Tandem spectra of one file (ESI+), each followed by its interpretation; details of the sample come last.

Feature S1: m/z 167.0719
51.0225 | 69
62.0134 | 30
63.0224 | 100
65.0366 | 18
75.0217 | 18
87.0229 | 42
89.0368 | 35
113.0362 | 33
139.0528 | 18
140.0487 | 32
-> No confident match or formula. tR 1.7 min.

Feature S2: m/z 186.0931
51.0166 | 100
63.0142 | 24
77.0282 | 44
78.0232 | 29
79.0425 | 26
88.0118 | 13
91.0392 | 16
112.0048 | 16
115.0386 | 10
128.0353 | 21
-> Unassigned. tR 1.5 min.

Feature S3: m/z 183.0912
51.0224 | 67 C4H3+
63.0233 | 100 C5H3+
75.0224 | 33
77.0380 | 71 C6H5+
78.0410 | 42
89.0388 | 88 C7H5+ (loss of C5H6N2)
101.0370 | 44 C8H5+ (loss of C4H6N2)
113.0374 | 33 C9H5+ (loss of C3H6N2)
126.0434 | 36
139.0516 | 74
-> C12H11N2+; most likely C12H10N2 as [M+H]+. No structure assigned. Confidence 0.96. tR 1.7 min.
Possible structures for C12H10N2 [M+H]+ (probability): 5,10-dihydrophenazine, c1ccc2c(c1)Nc1ccccc1N2 0.07; 9H-carbazol-3-amine, Nc1ccc2[nH]c3ccccc3c2c1 0.05; something else 0.88

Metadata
Sample origin: Antarctic bacteria
Acquired on: Agilent QTOF
Study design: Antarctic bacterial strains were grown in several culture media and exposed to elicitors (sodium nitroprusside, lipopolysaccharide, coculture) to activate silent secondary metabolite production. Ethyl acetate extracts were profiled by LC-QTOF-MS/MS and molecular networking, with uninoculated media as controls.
Medium: ISP4
Treatment: lipopolysaccharide (LPS)
Title: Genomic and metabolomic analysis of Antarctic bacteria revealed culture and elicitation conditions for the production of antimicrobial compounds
